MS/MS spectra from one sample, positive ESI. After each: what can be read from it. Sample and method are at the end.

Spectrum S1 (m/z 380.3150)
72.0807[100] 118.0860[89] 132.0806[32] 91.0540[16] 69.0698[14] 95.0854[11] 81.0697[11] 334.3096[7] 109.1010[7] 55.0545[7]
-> Likely formula C23H41NO3 ([M+H]+, ion C23H42NO3+). Observed at 7.9 min.
Fragment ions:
- 334.3096 = C22H40NO+ (CH2O2 lost)
- 132.0806 = C9H10N+
- 118.0860 = C5H12NO2+
- 109.1010 = C8H13+
- 95.0854 = C7H11+
- 91.0540 = C7H7+
- 81.0697 = C6H9+
- 72.0807 = C4H10N+
- 69.0698 = C5H9+
- 55.0545 = C4H7+

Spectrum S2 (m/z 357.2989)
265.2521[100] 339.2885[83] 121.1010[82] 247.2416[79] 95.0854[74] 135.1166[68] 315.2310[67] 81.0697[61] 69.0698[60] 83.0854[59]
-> Lipid MG 18:1 (C21H40O4, [M+H]+), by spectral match. Observed at 8.0 min.
Fragment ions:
- 339.2885 = C21H39O3+ (H2O lost)
- 265.2521 = C18H33O+ (C3H8O3 lost)
- 247.2416 = C18H31+
- 135.1166 = C10H15+
- 95.0854 = C7H11+
- 83.0854 = C6H11+
- 81.0697 = C6H9+
- 69.0698 = C5H9+

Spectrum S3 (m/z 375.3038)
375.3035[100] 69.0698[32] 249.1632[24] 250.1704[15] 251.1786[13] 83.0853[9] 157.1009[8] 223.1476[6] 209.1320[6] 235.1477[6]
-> The ion is C28H39+. Observed at 8.1 min.
Fragment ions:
- 375.3035 = C28H39+ precursor
- 251.1786 = C19H23+
- 250.1704 = C19H22+•
- 249.1632 = C19H21+
- 235.1477 = C18H19+
- 223.1476 = C17H19+
- 209.1320 = C16H17+
- 157.1009 = C12H13+
- 83.0853 = C6H11+
- 69.0698 = C5H9+

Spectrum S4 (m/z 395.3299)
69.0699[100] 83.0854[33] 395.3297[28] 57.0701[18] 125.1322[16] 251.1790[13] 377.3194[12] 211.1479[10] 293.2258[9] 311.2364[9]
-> Likely formula C28H42O ([M+H]+, ion C28H43O+). Observed at 7.8 min.
Fragment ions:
- 395.3297 = C28H43O+ precursor
- 377.3194 = C28H41+ (H2O lost)
- 311.2364 = C22H31O+ (C6H12 lost)
- 293.2258 = C22H29+
- 251.1790 = C19H23+
- 211.1479 = C16H19+
- 125.1322 = C9H17+
- 83.0854 = C6H11+
- 69.0699 = C5H9+
- 57.0701 = C4H9+
Candidates, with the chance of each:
- CC(C)C(C)C=CC(C)C1CC=C2C3=C(CCC21C)C1(C)CCC(O)CC1=CC3 as [M+H]+: 34%
- Cerevisterol, CC(C)C(C)C=CC(C)C1CCC2C3=CC(O)C4(O)CC(O)CCC4(C)C3CCC21C as [M+H-2H2O]+: 14%
- none of these: 52%

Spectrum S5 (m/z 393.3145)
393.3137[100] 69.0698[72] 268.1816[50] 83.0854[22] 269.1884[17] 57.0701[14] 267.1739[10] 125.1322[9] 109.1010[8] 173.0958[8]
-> The ion is C28H41O+. Observed at 8.2 min.
Fragment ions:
- 393.3137 = C28H41O+ precursor
- 268.1816 = C19H24O+•
- 267.1739 = C19H23O+
- 173.0958 = C12H13O+
- 125.1322 = C9H17+
- 109.1010 = C8H13+
- 83.0854 = C6H11+
- 69.0698 = C5H9+
- 57.0701 = C4H9+

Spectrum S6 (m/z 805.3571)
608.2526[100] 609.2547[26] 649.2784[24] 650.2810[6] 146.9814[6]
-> No annotation. Observed at 8.2 min.

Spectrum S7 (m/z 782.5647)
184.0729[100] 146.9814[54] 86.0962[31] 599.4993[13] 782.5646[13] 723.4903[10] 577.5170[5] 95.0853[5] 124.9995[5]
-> The ion is C42H82NNaO8P+. Observed at 8.1 min.
Fragment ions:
- 782.5646 = C42H82NNaO8P+ precursor
- 723.4903 = C39H73NaO8P+ (C3H9N lost)
- 599.4993 = C37H68NaO4+
- 146.9814 = C2H5NaO4P+
- 95.0853 = C7H11+
- 86.0962 = C5H12N+

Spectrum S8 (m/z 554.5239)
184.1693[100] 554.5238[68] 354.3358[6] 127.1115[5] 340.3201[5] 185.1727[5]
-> Ion formula probably C33H68N3O3+. This ion alone may not settle the call. Observed at 7.9 min.
Fragment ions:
- 554.5238 = C33H68N3O3+ precursor
- 354.3358 = C22H44NO2+
- 340.3201 = C21H42NO2+
- 184.1693 = C11H22NO+
- 127.1115 = C8H15O+

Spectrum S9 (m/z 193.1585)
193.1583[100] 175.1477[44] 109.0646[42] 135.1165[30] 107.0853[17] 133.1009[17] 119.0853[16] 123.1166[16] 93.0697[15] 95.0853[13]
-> The ion is C13H21O+. Observed at 8.3 min.
Fragment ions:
- 193.1583 = C13H21O+ precursor
- 175.1477 = C13H19+ (H2O lost)
- 135.1165 = C10H15+ (C3H6O lost)
- 133.1009 = C10H13+ (C3H8O lost)
- 123.1166 = C9H15+ (C4H6O lost)
- 119.0853 = C9H11+ (C4H10O lost)
- 109.0646 = C7H9O+ (C6H12 lost)
- 107.0853 = C8H11+ (C5H10O lost)
- 95.0853 = C7H11+ (C6H10O lost)
- 93.0697 = C7H9+
Candidates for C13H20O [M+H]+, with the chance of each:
- Ionone, CC(=O)C=CC1C(C)=CCCC1(C)C: 39%
- pseudoionone, CC(=O)C=CC=C(C)CCC=C(C)C: 10%
- 7-methyl-4-propan-2-yl-1,3,3a,4,5,7a-hexahydroinden-2-one, CC1=CCC(C(C)C)C2CC(=O)CC12: 4%
- none of these: 47%

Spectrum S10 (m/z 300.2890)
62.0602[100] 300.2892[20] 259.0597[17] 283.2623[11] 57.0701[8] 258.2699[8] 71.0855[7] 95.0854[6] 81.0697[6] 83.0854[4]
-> Putatively Palmitoylethanolamide (C18H37NO2, [M+H]+): CCCCCCCCCCCCCCCC(=O)NCCO Branching and double-bond position are not determined by this spectrum. Observed at 7.9 min.
Fragment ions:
- 300.2892 = C18H38NO2+ precursor
- 283.2623 = C18H35O2+ (NH3 lost)
- 95.0854 = C7H11+
- 83.0854 = C6H11+
- 81.0697 = C6H9+
- 71.0855 = C5H11+
- 62.0602 = C2H8NO+
- 57.0701 = C4H9+

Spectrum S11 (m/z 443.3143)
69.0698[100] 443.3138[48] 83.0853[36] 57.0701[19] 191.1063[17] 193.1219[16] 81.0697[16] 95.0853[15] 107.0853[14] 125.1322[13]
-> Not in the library, but it fragments like Ergosterol peroxide (CC(C)C(C)C=CC(C)C1CCC2C1(C)CCC1C23C=CC2(CC(O)CCC12C)OO3) offset by +13.9793 = +O -H2. So [M+H]+ of C28H42O4. Treat the relationship as a lead only. Observed at 8.4 min.
Fragment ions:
- 443.3138 = C28H43O4+ precursor
- 191.1063 = C12H15O2+
- 107.0853 = C8H11+
- 95.0853 = C7H11+
- 83.0853 = C6H11+
- 81.0697 = C6H9+
- 69.0698 = C5H9+
- 57.0701 = C4H9+

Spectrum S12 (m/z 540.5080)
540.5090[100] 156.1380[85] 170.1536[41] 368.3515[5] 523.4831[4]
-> Formula C32H65N3O3 ([M+H]+), rings plus double bonds: 2. No structure assigned. Observed at 7.8 min.
Fragment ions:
- 540.5090 = C32H66N3O3+ precursor
- 523.4831 = C32H63N2O3+ (NH3 lost)
- 368.3515 = C23H46NO2+
- 170.1536 = C10H20NO+
- 156.1380 = C9H18NO+

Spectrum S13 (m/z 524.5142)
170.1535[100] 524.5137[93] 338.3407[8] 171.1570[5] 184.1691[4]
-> Likely formula C32H65N3O2 ([M+H]+, ion C32H66N3O2+). Observed at 8.1 min.
Fragment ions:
- 524.5137 = C32H66N3O2+ precursor
- 338.3407 = C22H44NO+
- 184.1691 = C11H22NO+
- 170.1535 = C10H20NO+

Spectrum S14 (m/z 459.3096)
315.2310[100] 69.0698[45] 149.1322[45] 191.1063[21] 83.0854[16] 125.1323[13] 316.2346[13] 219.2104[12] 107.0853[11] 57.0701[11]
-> The ion is C28H43O5+. Class: Prenol lipids. Observed at 8.0 min.
Fragment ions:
- 315.2310 = C21H31O2+
- 219.2104 = C16H27+
- 191.1063 = C12H15O2+
- 149.1322 = C11H17+
- 125.1323 = C9H17+
- 107.0853 = C8H11+
- 83.0854 = C6H11+
- 69.0698 = C5H9+
- 57.0701 = C4H9+

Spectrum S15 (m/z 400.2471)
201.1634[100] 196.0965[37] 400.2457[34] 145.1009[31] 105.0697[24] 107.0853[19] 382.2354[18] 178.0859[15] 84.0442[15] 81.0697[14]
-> [M+H]+ of C24H33NO4. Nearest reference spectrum Altersetin, CC=CC=CC1C=CC2CC(C)CCC2C1(C)C(O)=C1C(=O)C(C(C)O)N=C1O; the fit is partial, so an isomer is as likely. The spectrum does not separate it from CC=CC=CC1C=CC2CC(C)CCC2C1(C)C(=O)c1c(O)[nH]c(C(C)O)c1O. Observed at 8.0 min.
Fragment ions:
- 400.2457 = C24H34NO4+ precursor
- 201.1634 = C15H21+
- 196.0965 = C10H14NO3+
- 178.0859 = C10H12NO2+
- 145.1009 = C11H13+
- 107.0853 = C8H11+
- 105.0697 = C8H9+
- 84.0442 = C4H6NO+
- 81.0697 = C6H9+

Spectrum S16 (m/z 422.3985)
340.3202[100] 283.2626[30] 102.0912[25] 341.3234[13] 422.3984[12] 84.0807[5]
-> The ion is C27H52NO2+. Observed at 7.9 min.
Fragment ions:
- 422.3984 = C27H52NO2+ precursor
- 340.3202 = C21H42NO2+ (C6H10 lost)
- 283.2626 = C18H35O2+
- 102.0912 = C5H12NO+
- 84.0807 = C5H10N+

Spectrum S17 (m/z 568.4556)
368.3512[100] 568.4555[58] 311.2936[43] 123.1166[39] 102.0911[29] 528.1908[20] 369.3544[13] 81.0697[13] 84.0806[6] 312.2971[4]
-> Likely formula C33H61NO6 ([M+H]+, ion C33H62NO6+). Observed at 8.0 min.
Fragment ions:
- 568.4555 = C33H62NO6+ precursor
- 368.3512 = C23H46NO2+
- 311.2936 = C20H39O2+
- 123.1166 = C9H15+
- 102.0911 = C5H12NO+
- 84.0806 = C5H10N+
- 81.0697 = C6H9+
Candidates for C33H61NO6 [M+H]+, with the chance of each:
- CCCCCCCCCCCCCCCCCC(=O)OCCN1C(C)(C)CC(OC(=O)CCC(=O)O)CC1(C)C (in silico): 22%
- none of these: 78%

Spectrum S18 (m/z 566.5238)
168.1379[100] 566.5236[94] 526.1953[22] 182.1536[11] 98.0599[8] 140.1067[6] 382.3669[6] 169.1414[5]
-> Formula only (level 4): C34H67N3O3, [M+H]+. Observed at 8.2 min.
Fragment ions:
- 566.5236 = C34H68N3O3+ precursor
- 382.3669 = C24H48NO2+
- 182.1536 = C11H20NO+
- 168.1379 = C10H18NO+
- 140.1067 = C8H14NO+
- 98.0599 = C5H8NO+

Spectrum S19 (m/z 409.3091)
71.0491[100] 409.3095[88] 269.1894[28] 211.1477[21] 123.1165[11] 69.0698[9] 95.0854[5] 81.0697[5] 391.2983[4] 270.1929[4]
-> The ion is C28H41O2+. Observed at 8.2 min.
Fragment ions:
- 409.3095 = C28H41O2+ precursor
- 391.2983 = C28H39O+ (H2O lost)
- 269.1894 = C19H25O+
- 211.1477 = C16H19+
- 123.1165 = C9H15+
- 95.0854 = C7H11+
- 81.0697 = C6H9+
- 71.0491 = C4H7O+
- 69.0698 = C5H9+

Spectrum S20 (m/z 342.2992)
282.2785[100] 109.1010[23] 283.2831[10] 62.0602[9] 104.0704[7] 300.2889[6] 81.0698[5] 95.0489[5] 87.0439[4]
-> Likely formula C20H39NO3 ([M+H]+, ion C20H40NO3+). Observed at 8.3 min.
Fragment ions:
- 300.2889 = C18H38NO2+ (C2H2O lost)
- 282.2785 = C18H36NO+ (C2H4O2 lost)
- 109.1010 = C8H13+
- 104.0704 = C4H10NO2+
- 95.0489 = C6H7O+
- 87.0439 = C4H7O2+
- 81.0698 = C6H9+
- 62.0602 = C2H8NO+
Candidates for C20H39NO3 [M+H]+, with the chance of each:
- 2-(hexadecanoylamino)ethyl acetate, CCCCCCCCCCCCCCCC(=O)NCCOC(C)=O: 25%
- none of these: 75%

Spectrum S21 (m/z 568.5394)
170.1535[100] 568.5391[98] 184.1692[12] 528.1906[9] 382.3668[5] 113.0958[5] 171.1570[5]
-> Formula only (level 4): C34H69N3O3, [M+H]+. Observed at 8.3 min.
Fragment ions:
- 568.5391 = C34H70N3O3+ precursor
- 382.3668 = C24H48NO2+
- 184.1692 = C11H22NO+
- 170.1535 = C10H20NO+
- 113.0958 = C7H13O+

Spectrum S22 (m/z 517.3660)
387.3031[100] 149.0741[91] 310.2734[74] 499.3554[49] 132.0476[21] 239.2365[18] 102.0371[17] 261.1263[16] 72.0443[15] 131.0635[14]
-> Likely formula C27H52N2O5S ([M+H]+, ion C27H53N2O5S+). Observed at 8.1 min.
Fragment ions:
- 499.3554 = C27H51N2O4S+ (H2O lost)
- 387.3031 = C21H43N2O2S+
- 310.2734 = C19H36NO2+
- 239.2365 = C16H31O+
- 149.0741 = C5H13N2OS+
- 132.0476 = C5H10NOS+
- 131.0635 = C5H11N2S+
- 102.0371 = C4H8NS+
- 72.0443 = C3H6NO+
Candidates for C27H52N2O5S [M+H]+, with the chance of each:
- CCCCCCCCCCCCCCCC(=O)SCCNC(=O)CCNC(=O)C(O)C(C)(C)CO (in silico): 14%
- CC(C)CCCCCCCCCCCCC(=O)SCCNC(=O)CCNC(=O)C(O)C(C)(C)CO (in silico): 3%
- none of these: 83%

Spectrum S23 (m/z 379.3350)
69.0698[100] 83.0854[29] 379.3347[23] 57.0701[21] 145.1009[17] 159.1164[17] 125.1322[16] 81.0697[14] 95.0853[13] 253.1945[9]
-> The ion is C28H43+. Observed at 8.2 min.
Fragment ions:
- 379.3347 = C28H43+ precursor
- 253.1945 = C19H25+
- 159.1164 = C12H15+
- 145.1009 = C11H13+
- 125.1322 = C9H17+
- 95.0853 = C7H11+
- 83.0854 = C6H11+
- 81.0697 = C6H9+
- 69.0698 = C5H9+
- 57.0701 = C4H9+
Candidates, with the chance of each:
- Ergosterol, CC(C)C(C)C=CC(C)C1CCC2C3=CC=C4CC(O)CCC4(C)C3CCC21C as [M+H-H2O]+: 26%
- CC(C)C(C)C=CC(C)C1CCC2C3C(O)C=C4CC(O)CCC4(C)C3CCC12C as [M+H-2H2O]+: 8%
- CC1=C(C=CC2=CCCC3(C)C2CCC3C(C)C=CC(C)C(C)C)CC(O)CC1 as [M+H-H2O]+: 4%
- ergosta-7,22-diene-3beta,6beta-diol, CC(C)C(C)C=CC(C)C1CCC2C3=CC(O)C4CC(O)CCC4(C)C3CCC21C as [M+H-2H2O]+: 3%
- none of these: 59%

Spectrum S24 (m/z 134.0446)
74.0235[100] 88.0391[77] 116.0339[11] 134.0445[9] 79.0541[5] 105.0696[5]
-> Aspartic acid, NC(CC(=O)O)C(=O)O; C4H7NO4, [M+H]+. No standard was run. Observed at 8.1 min.
Fragment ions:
- 134.0445 = C4H8NO4+ precursor
- 116.0339 = C4H6NO3+ (H2O lost)
- 88.0391 = C3H6NO2+ (CH2O2 lost)
- 74.0235 = C2H4NO2+ (C2H4O2 lost)
Candidates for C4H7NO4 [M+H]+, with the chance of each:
- Aspartic acid, NC(CC(=O)O)C(=O)O: 96%
- none of these: 4%

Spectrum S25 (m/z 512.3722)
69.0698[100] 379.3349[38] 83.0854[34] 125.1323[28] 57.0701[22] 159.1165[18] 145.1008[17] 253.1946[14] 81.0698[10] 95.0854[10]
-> Ion formula probably C32H50NO4+. Observed at 8.1 min.
Fragment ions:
- 379.3349 = C28H43+
- 253.1946 = C19H25+
- 159.1165 = C12H15+
- 145.1008 = C11H13+
- 125.1323 = C9H17+
- 95.0854 = C7H11+
- 83.0854 = C6H11+
- 81.0698 = C6H9+
- 69.0698 = C5H9+
- 57.0701 = C4H9+

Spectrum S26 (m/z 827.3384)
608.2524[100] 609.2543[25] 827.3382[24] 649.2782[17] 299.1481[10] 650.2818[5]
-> Unassigned. Observed at 8.4 min.

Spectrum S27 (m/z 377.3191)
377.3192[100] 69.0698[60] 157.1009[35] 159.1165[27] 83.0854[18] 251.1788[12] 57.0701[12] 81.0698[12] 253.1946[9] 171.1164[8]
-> The ion is C28H41+. Observed at 7.8 min.
Fragment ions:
- 377.3192 = C28H41+ precursor
- 253.1946 = C19H25+
- 251.1788 = C19H23+
- 171.1164 = C13H15+
- 159.1165 = C12H15+
- 157.1009 = C12H13+
- 83.0854 = C6H11+
- 81.0698 = C6H9+
- 69.0698 = C5H9+
- 57.0701 = C4H9+

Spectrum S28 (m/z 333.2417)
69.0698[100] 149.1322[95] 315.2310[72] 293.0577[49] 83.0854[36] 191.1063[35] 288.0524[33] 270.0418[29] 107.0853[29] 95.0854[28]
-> The ion is C21H33O3+. Observed at 8.0 min.
Fragment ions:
- 315.2310 = C21H31O2+ (H2O lost)
- 191.1063 = C12H15O2+
- 149.1322 = C11H17+
- 107.0853 = C8H11+
- 95.0854 = C7H11+
- 83.0854 = C6H11+
- 69.0698 = C5H9+

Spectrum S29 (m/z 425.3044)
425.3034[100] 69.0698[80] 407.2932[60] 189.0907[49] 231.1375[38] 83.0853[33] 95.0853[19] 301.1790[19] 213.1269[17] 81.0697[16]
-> The ion is C28H41O3+. Observed at 8.0 min.
Fragment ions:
- 425.3034 = C28H41O3+ precursor
- 407.2932 = C28H39O2+ (H2O lost)
- 301.1790 = C19H25O3+
- 231.1375 = C15H19O2+
- 213.1269 = C15H17O+
- 189.0907 = C12H13O2+
- 95.0853 = C7H11+
- 83.0853 = C6H11+
- 81.0697 = C6H9+
- 69.0698 = C5H9+

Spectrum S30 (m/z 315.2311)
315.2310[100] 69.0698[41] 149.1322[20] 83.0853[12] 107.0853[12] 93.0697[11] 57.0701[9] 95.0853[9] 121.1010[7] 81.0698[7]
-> The ion is C21H31O2+. Observed at 8.0 min.
Fragment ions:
- 315.2310 = C21H31O2+ precursor
- 149.1322 = C11H17+
- 107.0853 = C8H11+
- 95.0853 = C7H11+
- 93.0697 = C7H9+
- 83.0853 = C6H11+
- 81.0698 = C6H9+
- 69.0698 = C5H9+
- 57.0701 = C4H9+

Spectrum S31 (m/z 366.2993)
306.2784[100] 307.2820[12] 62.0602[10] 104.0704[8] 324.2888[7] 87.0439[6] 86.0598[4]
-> Likely formula C22H39NO3 ([M+H]+, ion C22H40NO3+). Observed at 8.0 min.
Fragment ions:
- 324.2888 = C20H38NO2+ (C2H2O lost)
- 306.2784 = C20H36NO+ (C2H4O2 lost)
- 104.0704 = C4H10NO2+
- 87.0439 = C4H7O2+
- 86.0598 = C4H8NO+
- 62.0602 = C2H8NO+
Candidates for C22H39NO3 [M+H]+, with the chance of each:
- CCCCCC=CCC=CCCCCCCCC(=O)NCCOC(C)=O (in silico): 22%
- none of these: 78%

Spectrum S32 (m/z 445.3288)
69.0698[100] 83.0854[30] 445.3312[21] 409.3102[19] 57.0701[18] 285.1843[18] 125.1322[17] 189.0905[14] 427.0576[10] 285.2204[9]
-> Likely formula C28H44O4 ([M+H]+, ion C28H45O4+). Observed at 8.1 min.
Fragment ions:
- 445.3312 = C28H45O4+ precursor
- 409.3102 = C28H41O2+ (2 H2O lost)
- 285.2204 = C20H29O+
- 285.1843 = C19H25O2+
- 189.0905 = C12H13O2+
- 125.1322 = C9H17+
- 83.0854 = C6H11+
- 69.0698 = C5H9+
- 57.0701 = C4H9+
Candidates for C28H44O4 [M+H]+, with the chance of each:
- 3beta,5alpha,9alpha-trihydroxyergosta-7,22-dien-6-one, CC(C)C(C)C=CC(C)C1CCC2C3=CC(=O)C4(O)CC(O)CCC4(C)C3(O)CCC21C: 32%
- CC(C)C(C)C=CC(C)C1CCC2C1(C)CCC1C23OOC2(C=C3O)CC(O)CCC12C: 7%
- 5,9-Epidioxy-3-hydroxyergost-7-en-6-one, CC(C)C(C)CCC(C)C1CCC2C3=CC(=O)C45CC(O)CCC4(C)C3(CCC21C)OO5: 4%
- CC(C)C(C)C=CC(C)C1CCC2C1(C)CCC1C23OOC2(CC(O)CCC12C)C1OC13: 3%
- none of these: 54%

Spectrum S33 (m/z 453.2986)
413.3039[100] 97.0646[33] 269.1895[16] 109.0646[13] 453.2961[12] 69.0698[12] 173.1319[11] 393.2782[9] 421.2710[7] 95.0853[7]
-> Ion formula probably C29H41O4+. Observed at 8.3 min.
Fragment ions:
- 453.2961 = C29H41O4+ precursor
- 393.2782 = C27H37O2+ (C2H4O2 lost)
- 269.1895 = C19H25O+
- 173.1319 = C13H17+
- 109.0646 = C7H9O+
- 97.0646 = C6H9O+
- 95.0853 = C7H11+
- 69.0698 = C5H9+

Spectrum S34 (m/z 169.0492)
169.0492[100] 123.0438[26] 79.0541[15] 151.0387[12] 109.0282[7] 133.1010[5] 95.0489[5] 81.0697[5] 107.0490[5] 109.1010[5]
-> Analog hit: 2-(hydroxymethyl)benzoic acid | O=C(O)c1ccccc1CO | [M+H]+ | delta +15.9949 | +O. So [M+H]+ of C8H8O4. The formula is firmer than the structure. Observed at 8.4 min.
Fragment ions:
- 169.0492 = C8H9O4+ precursor
- 151.0387 = C8H7O3+ (H2O lost)
- 123.0438 = C7H7O2+ (CH2O2 lost)
- 109.0282 = C6H5O2+ (C2H4O2 lost)
- 107.0490 = C7H7O+ (CH2O3 lost)
- 95.0489 = C6H7O+ (C2H2O3 lost)
- 81.0697 = C6H9+ (C2O4 lost)
- 79.0541 = C6H7+ (C2H2O4 lost)

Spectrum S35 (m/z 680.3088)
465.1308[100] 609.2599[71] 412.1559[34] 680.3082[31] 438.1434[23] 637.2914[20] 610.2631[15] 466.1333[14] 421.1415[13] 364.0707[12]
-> Not annotated. Observed at 7.8 min.

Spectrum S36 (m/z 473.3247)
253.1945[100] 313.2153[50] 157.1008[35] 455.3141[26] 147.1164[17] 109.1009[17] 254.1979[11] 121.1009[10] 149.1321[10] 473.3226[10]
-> The ion is C29H45O5+. Observed at 8.2 min.
Fragment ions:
- 473.3226 = C29H45O5+ precursor
- 455.3141 = C29H43O4+ (H2O lost)
- 313.2153 = C21H29O2+
- 253.1945 = C19H25+
- 157.1008 = C12H13+
- 149.1321 = C11H17+
- 147.1164 = C11H15+
- 109.1009 = C8H13+

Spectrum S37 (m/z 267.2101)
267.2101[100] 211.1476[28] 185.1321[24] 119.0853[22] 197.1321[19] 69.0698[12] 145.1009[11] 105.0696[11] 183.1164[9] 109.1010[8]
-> The ion is C20H27+. Observed at 8.3 min.
Fragment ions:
- 267.2101 = C20H27+ precursor
- 211.1476 = C16H19+ (C4H8 lost)
- 197.1321 = C15H17+ (C5H10 lost)
- 185.1321 = C14H17+ (C6H10 lost)
- 183.1164 = C14H15+ (C6H12 lost)
- 145.1009 = C11H13+
- 119.0853 = C9H11+
- 109.1010 = C8H13+
- 105.0696 = C8H9+
- 69.0698 = C5H9+

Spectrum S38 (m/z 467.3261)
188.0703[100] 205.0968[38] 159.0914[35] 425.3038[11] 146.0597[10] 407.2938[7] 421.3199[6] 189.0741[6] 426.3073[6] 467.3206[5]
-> Likely formula C29H42N2O3 ([M+H]+, ion C29H43N2O3+). Observed at 7.8 min.
Fragment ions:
- 467.3206 = C29H43N2O3+ precursor
- 425.3038 = C28H41O3+ (CH2N2 lost)
- 421.3199 = C28H41N2O+ (CH2O2 lost)
- 407.2938 = C28H39O2+ (CH4N2O lost)
- 205.0968 = C11H13N2O2+
- 188.0703 = C11H10NO2+
- 159.0914 = C10H11N2+
- 146.0597 = C9H8NO+

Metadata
Organism: Alternaria
Instrument: Q Exactive
Material: fungal culture extract
Time: 3 weeks
Method: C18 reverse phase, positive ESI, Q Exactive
Extract: ethyl acetate
Study: Chemical and Genetic Fungal Diversity
Repository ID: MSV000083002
